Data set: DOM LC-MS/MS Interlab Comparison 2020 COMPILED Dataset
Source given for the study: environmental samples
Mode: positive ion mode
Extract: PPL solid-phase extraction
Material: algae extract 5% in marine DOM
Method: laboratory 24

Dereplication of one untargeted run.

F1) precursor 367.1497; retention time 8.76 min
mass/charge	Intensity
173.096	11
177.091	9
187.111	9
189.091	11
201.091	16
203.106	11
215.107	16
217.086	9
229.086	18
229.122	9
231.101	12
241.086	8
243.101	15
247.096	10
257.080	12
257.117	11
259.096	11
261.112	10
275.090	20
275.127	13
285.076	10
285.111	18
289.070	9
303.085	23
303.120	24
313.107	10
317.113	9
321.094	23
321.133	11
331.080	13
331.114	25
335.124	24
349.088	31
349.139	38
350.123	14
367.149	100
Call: Composition C17H23N2O7+; not identified further. Another ion of the same compound would help confirm this. (p = 0.94).
Peak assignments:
m/z 173.096 C12H13O+ (C5H10N2O6 lost)
m/z 177.091 C11H13O2+ (C6H10N2O5 lost)
m/z 187.111 C13H15O+ (C4H8N2O6 lost)
m/z 189.091 C12H13O2+ (C5H10N2O5 lost)
m/z 201.091 C13H13O2+ (C4H10N2O5 lost)
m/z 203.106 C13H15O2+ (C4H8N2O5 lost)
m/z 215.107 C14H15O2+ (C3H8N2O5 lost)
m/z 217.086 C13H13O3+ (C4H10N2O4 lost)
m/z 229.086 C14H13O3+ (C3H10N2O4 lost)
m/z 229.122 C15H17O2+ (C2H6N2O5 lost)
m/z 231.101 C14H15O3+ (C3H8N2O4 lost)
m/z 241.086 C15H13O3+ (C2H10N2O4 lost)
m/z 243.101 C15H15O3+ (C2H8N2O4 lost)
m/z 247.096 C14H15O4+ (C3H8N2O3 lost)
m/z 257.080 C15H13O4+ (C2H10N2O3 lost)
m/z 257.117 C16H17O3+ (CH6N2O4 lost)
m/z 259.096 C15H15O4+ (C2H8N2O3 lost)
m/z 261.112 C15H17O4+ (C2H6N2O3 lost)
m/z 285.076 C16H13O5+ (CH10N2O2 lost)
m/z 317.113 C16H17N2O5+ (CH6O2 lost)
m/z 335.124 C16H19N2O6+ (CH4O lost)
m/z 349.139 C17H21N2O6+ (H2O lost)
m/z 350.123 C17H20NO7+ (NH3 lost)
m/z 367.149 C17H23N2O7+ (precursor)

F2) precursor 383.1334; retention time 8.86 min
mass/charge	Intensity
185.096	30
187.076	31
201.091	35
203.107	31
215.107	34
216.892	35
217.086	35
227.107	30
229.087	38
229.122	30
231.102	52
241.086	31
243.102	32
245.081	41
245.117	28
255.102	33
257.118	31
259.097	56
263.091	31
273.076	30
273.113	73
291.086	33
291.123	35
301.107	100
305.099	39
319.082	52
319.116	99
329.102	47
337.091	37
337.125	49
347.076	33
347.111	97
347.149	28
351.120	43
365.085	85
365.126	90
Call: Likely formula C18H22O9 ([M+H]+, ion C18H23O9+). (p = 0.95).
Peak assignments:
m/z 185.096 C13H13O+ (C5H10O8 lost)
m/z 187.076 C12H11O2+ (C6H12O7 lost)
m/z 201.091 C13H13O2+ (C5H10O7 lost)
m/z 203.107 C13H15O2+ (C5H8O7 lost)
m/z 215.107 C14H15O2+ (C4H8O7 lost)
m/z 217.086 C13H13O3+ (C5H10O6 lost)
m/z 227.107 C15H15O2+ (C3H8O7 lost)
m/z 229.087 C14H13O3+ (C4H10O6 lost)
m/z 229.122 C15H17O2+ (C3H6O7 lost)
m/z 231.102 C14H15O3+ (C4H8O6 lost)
m/z 241.086 C15H13O3+ (C3H10O6 lost)
m/z 243.102 C15H15O3+ (C3H8O6 lost)
m/z 245.081 C14H13O4+ (C4H10O5 lost)
m/z 245.117 C15H17O3+ (C3H6O6 lost)
m/z 255.102 C16H15O3+ (C2H8O6 lost)
m/z 257.118 C16H17O3+ (C2H6O6 lost)
m/z 259.097 C15H15O4+ (C3H8O5 lost)
m/z 263.091 C14H15O5+ (C4H8O4 lost)
m/z 273.076 C15H13O5+ (C3H10O4 lost)
m/z 273.113 C16H17O4+ (C2H6O5 lost)
m/z 291.086 C15H15O6+ (C3H8O3 lost)
m/z 291.123 C16H19O5+ (C2H4O4 lost)
m/z 301.107 C17H17O5+ (CH6O4 lost)
m/z 319.082 C16H15O7+ (C2H8O2 lost)
m/z 329.102 C18H17O6+ (3 H2O lost)
m/z 337.091 C16H17O8+ (C2H6O lost)

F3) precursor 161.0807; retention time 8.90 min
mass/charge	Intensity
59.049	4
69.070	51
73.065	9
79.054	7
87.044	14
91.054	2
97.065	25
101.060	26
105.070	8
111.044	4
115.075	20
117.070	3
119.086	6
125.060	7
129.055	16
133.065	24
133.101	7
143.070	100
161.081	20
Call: Likely formula C7H12O4 ([M+H]+, ion C7H13O4+). (p = 0.96).
Peak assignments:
m/z 59.049 C3H7O+ (C4H6O3 lost)
m/z 69.070 C5H9+ (C2H4O4 lost)
m/z 73.065 C4H9O+ (C3H4O3 lost)
m/z 79.054 C6H7+ (CH6O4 lost)
m/z 87.044 C4H7O2+ (C3H6O2 lost)
m/z 97.065 C6H9O+ (CH2O2 + H2O lost)
m/z 101.060 C5H9O2+ (C2H4O2 lost)
m/z 115.075 C6H11O2+ (CH2O2 lost)
m/z 125.060 C7H9O2+ (2 H2O lost)
m/z 129.055 C6H9O3+ (CH4O lost)
m/z 143.070 C7H11O3+ (H2O lost)
m/z 161.081 C7H13O4+ (precursor)

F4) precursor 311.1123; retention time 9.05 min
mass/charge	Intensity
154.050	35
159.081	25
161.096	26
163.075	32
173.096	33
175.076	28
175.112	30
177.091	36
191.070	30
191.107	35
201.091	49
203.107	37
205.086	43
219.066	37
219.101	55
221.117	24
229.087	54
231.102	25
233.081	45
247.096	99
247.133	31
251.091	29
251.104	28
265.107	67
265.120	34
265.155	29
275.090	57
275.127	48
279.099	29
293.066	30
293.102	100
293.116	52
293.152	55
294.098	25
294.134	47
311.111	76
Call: Composition C15H19O7+; not identified further. (p = 1.00).
Peak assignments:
m/z 159.081 C11H11O+ (C4H8O6 lost)
m/z 161.096 C11H13O+ (C4H6O6 lost)
m/z 163.075 C10H11O2+ (C5H8O5 lost)
m/z 173.096 C12H13O+ (C3H6O6 lost)
m/z 175.076 C11H11O2+ (C4H8O5 lost)
m/z 175.112 C12H15O+ (C3H4O6 lost)
m/z 177.091 C11H13O2+ (C4H6O5 lost)
m/z 191.070 C11H11O3+ (C4H8O4 lost)
m/z 191.107 C12H15O2+ (C3H4O5 lost)
m/z 201.091 C13H13O2+ (C2H6O5 lost)
m/z 203.107 C13H15O2+ (C2H4O5 lost)
m/z 205.086 C12H13O3+ (C3H6O4 lost)
m/z 219.066 C12H11O4+ (C3H8O3 lost)
m/z 219.101 C13H15O3+ (C2H4O4 lost)
m/z 221.117 C13H17O3+ (C2H2O4 lost)
m/z 229.087 C14H13O3+ (CH6O4 lost)
m/z 231.102 C14H15O3+ (CH4O4 lost)
m/z 233.081 C13H13O4+ (C2H6O3 lost)
m/z 247.096 C14H15O4+ (CH2O2 + H2O lost)
m/z 251.091 C13H15O5+ (C2H4O2 lost)
m/z 265.107 C14H17O5+ (CH2O2 lost)
m/z 293.102 C15H17O6+ (H2O lost)
m/z 311.111 C15H19O7+ (precursor)

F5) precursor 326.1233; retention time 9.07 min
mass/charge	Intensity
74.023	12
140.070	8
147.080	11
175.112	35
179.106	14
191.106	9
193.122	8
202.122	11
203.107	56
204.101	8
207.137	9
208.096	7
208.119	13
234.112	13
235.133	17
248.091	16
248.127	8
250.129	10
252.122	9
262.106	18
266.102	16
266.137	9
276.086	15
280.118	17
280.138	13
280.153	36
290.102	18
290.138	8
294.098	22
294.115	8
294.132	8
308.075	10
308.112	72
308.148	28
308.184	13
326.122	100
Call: Composition C15H20NO7+; not identified further. (p = 0.99).
Peak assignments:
m/z 74.023 C2H4NO2+
m/z 140.070 C7H10NO2+ (C8H10O5 lost)
m/z 147.080 C10H11O+ (C5H9NO6 lost)
m/z 175.112 C12H15O+ (C3H5NO6 lost)
m/z 179.106 C11H15O2+ (C4H5NO5 lost)
m/z 191.106 C12H15O2+ (C3H5NO5 lost)
m/z 193.122 C12H17O2+ (C3H3NO5 lost)
m/z 202.122 C13H16NO+ (C2H4O6 lost)
m/z 203.107 C13H15O2+ (C2H5NO5 lost)
m/z 204.101 C12H14NO2+ (C3H6O5 lost)
m/z 207.137 C13H19O2+ (C2HNO5 lost)
m/z 208.096 C11H14NO3+ (C4H6O4 lost)
m/z 234.112 C13H16NO3+ (C2H4O4 lost)
m/z 235.133 C14H19O3+ (CHNO4 lost)
m/z 266.102 C13H16NO5+ (C2H4O2 lost)
m/z 280.118 C14H18NO5+ (CH2O2 lost)
m/z 290.102 C15H16NO5+ (2 H2O lost)
m/z 294.098 C14H16NO6+ (CH4O lost)
m/z 308.112 C15H18NO6+ (H2O lost)
m/z 326.122 C15H20NO7+ (precursor)

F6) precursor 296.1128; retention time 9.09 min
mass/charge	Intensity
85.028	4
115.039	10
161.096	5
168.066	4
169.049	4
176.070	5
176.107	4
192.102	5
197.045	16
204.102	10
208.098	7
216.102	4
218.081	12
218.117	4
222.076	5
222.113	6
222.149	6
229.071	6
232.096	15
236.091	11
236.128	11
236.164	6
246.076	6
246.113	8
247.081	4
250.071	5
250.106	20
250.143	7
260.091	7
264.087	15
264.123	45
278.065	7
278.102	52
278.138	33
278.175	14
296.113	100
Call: Composition C14H18NO6+; not identified further. (p = 1.00).
Peak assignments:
m/z 85.028 C4H5O2+
m/z 115.039 C5H7O3+ (C9H11NO3 lost)
m/z 161.096 C11H13O+ (C3H5NO5 lost)
m/z 168.066 C8H10NO3+ (C6H8O3 lost)
m/z 169.049 C8H9O4+ (C6H9NO2 lost)
m/z 176.070 C10H10NO2+ (C4H8O4 lost)
m/z 176.107 C11H14NO+ (C3H4O5 lost)
m/z 192.102 C11H14NO2+ (C3H4O4 lost)
m/z 197.045 C9H9O5+ (C5H9NO lost)
m/z 204.102 C12H14NO2+ (C2H4O4 lost)
m/z 208.098 C11H14NO3+ (C3H4O3 lost)
m/z 216.102 C13H14NO2+ (CH4O4 lost)
m/z 218.081 C12H12NO3+ (C2H6O3 lost)
m/z 218.117 C13H16NO2+ (CH2O4 lost)
m/z 222.076 C11H12NO4+ (C3H6O2 lost)
m/z 222.113 C12H16NO3+ (C2H2O3 lost)
m/z 229.071 C10H13O6+ (C4H5N lost)
m/z 232.096 C13H14NO3+ (CH2O2 + H2O lost)
m/z 236.091 C12H14NO4+ (C2H4O2 lost)
m/z 246.076 C13H12NO4+ (CH6O2 lost)
m/z 250.071 C12H12NO5+ (C2H6O lost)
m/z 264.087 C13H14NO5+ (CH4O lost)
m/z 278.102 C14H16NO5+ (H2O lost)
m/z 296.113 C14H18NO6+ (precursor)

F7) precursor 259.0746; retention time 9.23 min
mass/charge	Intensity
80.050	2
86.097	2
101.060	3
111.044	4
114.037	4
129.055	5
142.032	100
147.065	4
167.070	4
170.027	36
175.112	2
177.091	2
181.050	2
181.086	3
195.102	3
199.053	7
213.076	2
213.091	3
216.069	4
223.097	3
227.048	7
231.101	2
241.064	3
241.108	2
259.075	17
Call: Likely formula C10H14N2O4S ([M+H]+, ion C10H15N2O4S+). (p = 0.94).
Peak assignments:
m/z 114.037 C5H8NS+ (C5H7NO4 lost)
m/z 129.055 C6H9O3+ (C4H6N2OS lost)
m/z 142.032 C6H8NOS+ (C4H7NO3 lost)
m/z 147.065 C6H11O4+ (C4H4N2S lost)
m/z 170.027 C7H8NO2S+ (C3H7NO2 lost)
m/z 199.053 C8H11N2O2S+ (C2H4O2 lost)
m/z 216.069 C9H14NO3S+ (HNCO lost)
m/z 227.048 C9H11N2O3S+ (CH4O lost)
m/z 259.075 C10H15N2O4S+ (precursor)

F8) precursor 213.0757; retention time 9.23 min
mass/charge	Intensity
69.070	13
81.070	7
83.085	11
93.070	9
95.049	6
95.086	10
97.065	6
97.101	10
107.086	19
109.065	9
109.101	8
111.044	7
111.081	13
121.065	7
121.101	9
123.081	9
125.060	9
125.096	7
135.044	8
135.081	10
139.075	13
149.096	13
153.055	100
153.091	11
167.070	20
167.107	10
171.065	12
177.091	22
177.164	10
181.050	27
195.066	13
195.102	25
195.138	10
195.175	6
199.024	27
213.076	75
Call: Composition C10H13O5+; not identified further. (p = 1.00).
Peak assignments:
m/z 69.070 C5H9+ (C5H4O5 lost)
m/z 81.070 C6H9+ (C4H4O5 lost)
m/z 83.085 C6H11+ (C4H2O5 lost)
m/z 93.070 C7H9+ (C3H4O5 lost)
m/z 95.049 C6H7O+ (C4H6O4 lost)
m/z 95.086 C7H11+ (C3H2O5 lost)
m/z 97.065 C6H9O+ (C4H4O4 lost)
m/z 97.101 C7H13+ (C3O5 lost)
m/z 107.086 C8H11+ (C2H2O5 lost)
m/z 109.065 C7H9O+ (C3H4O4 lost)
m/z 111.044 C6H7O2+ (C4H6O3 lost)
m/z 111.081 C7H11O+ (C3H2O4 lost)
m/z 121.065 C8H9O+ (C2H4O4 lost)
m/z 123.081 C8H11O+ (C2H2O4 lost)
m/z 125.060 C7H9O2+ (C3H4O3 lost)
m/z 125.096 C8H13O+ (C2O4 lost)
m/z 135.044 C8H7O2+ (C2H6O3 lost)
m/z 135.081 C9H11O+ (CH2O4 lost)
m/z 139.075 C8H11O2+ (C2H2O3 lost)
m/z 153.055 C8H9O3+ (C2H4O2 lost)
m/z 167.070 C9H11O3+ (CH2O2 lost)
m/z 171.065 C8H11O4+ (C2H2O lost)
m/z 181.050 C9H9O4+ (CH4O lost)
m/z 195.066 C10H11O4+ (H2O lost)
m/z 213.076 C10H13O5+ (precursor)

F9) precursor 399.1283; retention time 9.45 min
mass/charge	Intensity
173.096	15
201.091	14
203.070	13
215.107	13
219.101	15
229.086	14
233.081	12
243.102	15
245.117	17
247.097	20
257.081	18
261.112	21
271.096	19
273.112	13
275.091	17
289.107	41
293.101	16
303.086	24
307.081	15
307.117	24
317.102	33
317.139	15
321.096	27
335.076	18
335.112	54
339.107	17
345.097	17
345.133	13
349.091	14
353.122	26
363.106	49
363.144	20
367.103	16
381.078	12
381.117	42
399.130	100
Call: Likely formula C18H22O10 ([M+H]+, ion C18H23O10+). (p = 0.91).
Peak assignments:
m/z 173.096 C12H13O+
m/z 201.091 C13H13O2+ (C5H10O8 lost)
m/z 203.070 C12H11O3+ (C6H12O7 lost)
m/z 215.107 C14H15O2+ (C4H8O8 lost)
m/z 219.101 C13H15O3+ (C5H8O7 lost)
m/z 229.086 C14H13O3+ (C4H10O7 lost)
m/z 233.081 C13H13O4+ (C5H10O6 lost)
m/z 243.102 C15H15O3+ (C3H8O7 lost)
m/z 245.117 C15H17O3+ (C3H6O7 lost)
m/z 247.097 C14H15O4+ (C4H8O6 lost)
m/z 257.081 C15H13O4+ (C3H10O6 lost)
m/z 261.112 C15H17O4+ (C3H6O6 lost)
m/z 271.096 C16H15O4+ (C2H8O6 lost)
m/z 273.112 C16H17O4+ (C2H6O6 lost)
m/z 275.091 C15H15O5+ (C3H8O5 lost)
m/z 289.107 C16H17O5+ (C2H6O5 lost)
m/z 293.101 C15H17O6+ (C3H6O4 lost)
m/z 303.086 C16H15O6+ (C2H8O4 lost)
m/z 307.081 C15H15O7+ (C3H8O3 lost)
m/z 317.102 C17H17O6+ (CH6O4 lost)
m/z 321.096 C16H17O7+ (C2H6O3 lost)
m/z 335.076 C16H15O8+ (C2H8O2 lost)
m/z 335.112 C17H19O7+ (CH2O2 + H2O lost)
m/z 339.107 C16H19O8+ (C2H4O2 lost)
m/z 345.097 C18H17O7+ (3 H2O lost)
m/z 367.103 C17H19O9+ (CH4O lost)
m/z 381.117 C18H21O9+ (H2O lost)
m/z 399.130 C18H23O10+ (precursor)

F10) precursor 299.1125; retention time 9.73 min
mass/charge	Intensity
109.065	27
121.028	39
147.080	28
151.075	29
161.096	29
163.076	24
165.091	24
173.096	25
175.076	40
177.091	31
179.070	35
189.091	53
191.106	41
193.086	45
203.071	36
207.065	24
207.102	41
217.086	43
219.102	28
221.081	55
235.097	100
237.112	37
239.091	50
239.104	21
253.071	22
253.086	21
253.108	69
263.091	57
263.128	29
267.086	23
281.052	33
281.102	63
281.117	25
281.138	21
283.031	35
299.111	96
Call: Likely formula C14H18O7 ([M+H]+, ion C14H19O7+). (p = 0.93).
Peak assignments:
m/z 109.065 C7H9O+ (C7H10O6 lost)
m/z 121.028 C7H5O2+ (C7H14O5 lost)
m/z 147.080 C10H11O+ (C4H8O6 lost)
m/z 151.075 C9H11O2+ (C5H8O5 lost)
m/z 161.096 C11H13O+ (C3H6O6 lost)
m/z 163.076 C10H11O2+ (C4H8O5 lost)
m/z 165.091 C10H13O2+ (C4H6O5 lost)
m/z 173.096 C12H13O+ (C2H6O6 lost)
m/z 175.076 C11H11O2+ (C3H8O5 lost)
m/z 177.091 C11H13O2+ (C3H6O5 lost)
m/z 179.070 C10H11O3+ (C4H8O4 lost)
m/z 189.091 C12H13O2+ (C2H6O5 lost)
m/z 191.106 C12H15O2+ (C2H4O5 lost)
m/z 193.086 C11H13O3+ (C3H6O4 lost)
m/z 203.071 C12H11O3+ (C2H8O4 lost)
m/z 207.065 C11H11O4+ (C3H8O3 lost)
m/z 207.102 C12H15O3+ (C2H4O4 lost)
m/z 217.086 C13H13O3+ (CH6O4 lost)
m/z 219.102 C13H15O3+ (CH4O4 lost)
m/z 221.081 C12H13O4+ (C2H6O3 lost)
m/z 235.097 C13H15O4+ (CH2O2 + H2O lost)
m/z 237.112 C13H17O4+ (CH2O3 lost)
m/z 239.091 C12H15O5+ (C2H4O2 lost)
m/z 253.071 C12H13O6+ (C2H6O lost)
m/z 253.108 C13H17O5+ (CH2O2 lost)
m/z 263.091 C14H15O5+ (2 H2O lost)
m/z 267.086 C13H15O6+ (CH4O lost)
m/z 281.102 C14H17O6+ (H2O lost)
m/z 299.111 C14H19O7+ (precursor)

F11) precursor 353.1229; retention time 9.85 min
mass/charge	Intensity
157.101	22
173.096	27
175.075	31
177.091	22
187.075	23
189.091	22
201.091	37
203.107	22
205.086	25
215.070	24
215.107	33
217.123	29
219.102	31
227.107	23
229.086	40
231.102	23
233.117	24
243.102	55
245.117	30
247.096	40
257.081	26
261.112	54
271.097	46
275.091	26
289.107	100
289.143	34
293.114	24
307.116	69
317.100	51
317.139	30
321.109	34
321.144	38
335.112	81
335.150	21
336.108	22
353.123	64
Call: Likely formula C17H20O8 ([M+H]+, ion C17H21O8+). (p = 0.91).
Peak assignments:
m/z 157.101 C12H13+ (C5H8O8 lost)
m/z 173.096 C12H13O+ (C5H8O7 lost)
m/z 175.075 C11H11O2+ (C6H10O6 lost)
m/z 177.091 C11H13O2+ (C6H8O6 lost)
m/z 187.075 C12H11O2+ (C5H10O6 lost)
m/z 189.091 C12H13O2+ (C5H8O6 lost)
m/z 201.091 C13H13O2+ (C4H8O6 lost)
m/z 203.107 C13H15O2+ (C4H6O6 lost)
m/z 205.086 C12H13O3+ (C5H8O5 lost)
m/z 215.070 C13H11O3+ (C4H10O5 lost)
m/z 215.107 C14H15O2+ (C3H6O6 lost)
m/z 217.123 C14H17O2+ (C3H4O6 lost)
m/z 219.102 C13H15O3+ (C4H6O5 lost)
m/z 227.107 C15H15O2+ (C2H6O6 lost)
m/z 229.086 C14H13O3+ (C3H8O5 lost)
m/z 231.102 C14H15O3+ (C3H6O5 lost)
m/z 233.117 C14H17O3+ (C3H4O5 lost)
m/z 243.102 C15H15O3+ (C2H6O5 lost)
m/z 245.117 C15H17O3+ (C2H4O5 lost)
m/z 247.096 C14H15O4+ (C3H6O4 lost)
m/z 257.081 C15H13O4+ (C2H8O4 lost)
m/z 261.112 C15H17O4+ (C2H4O4 lost)
m/z 271.097 C16H15O4+ (CH6O4 lost)
m/z 275.091 C15H15O5+ (C2H6O3 lost)
m/z 289.107 C16H17O5+ (CH2O2 + H2O lost)
m/z 335.112 C17H19O7+ (H2O lost)
m/z 353.123 C17H21O8+ (precursor)

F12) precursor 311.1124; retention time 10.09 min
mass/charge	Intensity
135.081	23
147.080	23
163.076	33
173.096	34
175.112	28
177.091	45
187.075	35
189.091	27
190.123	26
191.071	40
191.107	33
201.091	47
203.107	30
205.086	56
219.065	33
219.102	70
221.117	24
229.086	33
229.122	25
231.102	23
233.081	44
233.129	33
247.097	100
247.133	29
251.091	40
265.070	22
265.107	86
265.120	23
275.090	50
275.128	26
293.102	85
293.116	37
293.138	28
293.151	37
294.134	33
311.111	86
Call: Likely formula C15H18O7 ([M+H]+, ion C15H19O7+). (p = 0.77).
Peak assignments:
m/z 135.081 C9H11O+ (C6H8O6 lost)
m/z 147.080 C10H11O+ (C5H8O6 lost)
m/z 163.076 C10H11O2+ (C5H8O5 lost)
m/z 173.096 C12H13O+ (C3H6O6 lost)
m/z 175.112 C12H15O+ (C3H4O6 lost)
m/z 177.091 C11H13O2+ (C4H6O5 lost)
m/z 187.075 C12H11O2+ (C3H8O5 lost)
m/z 189.091 C12H13O2+ (C3H6O5 lost)
m/z 191.071 C11H11O3+ (C4H8O4 lost)
m/z 191.107 C12H15O2+ (C3H4O5 lost)
m/z 201.091 C13H13O2+ (C2H6O5 lost)
m/z 203.107 C13H15O2+ (C2H4O5 lost)
m/z 205.086 C12H13O3+ (C3H6O4 lost)
m/z 219.065 C12H11O4+ (C3H8O3 lost)
m/z 219.102 C13H15O3+ (C2H4O4 lost)
m/z 221.117 C13H17O3+ (C2H2O4 lost)
m/z 229.086 C14H13O3+ (CH6O4 lost)
m/z 231.102 C14H15O3+ (CH4O4 lost)
m/z 233.081 C13H13O4+ (C2H6O3 lost)
m/z 247.097 C14H15O4+ (CH2O2 + H2O lost)
m/z 251.091 C13H15O5+ (C2H4O2 lost)
m/z 265.070 C13H13O6+ (C2H6O lost)
m/z 265.107 C14H17O5+ (CH2O2 lost)
m/z 293.102 C15H17O6+ (H2O lost)
m/z 311.111 C15H19O7+ (precursor)
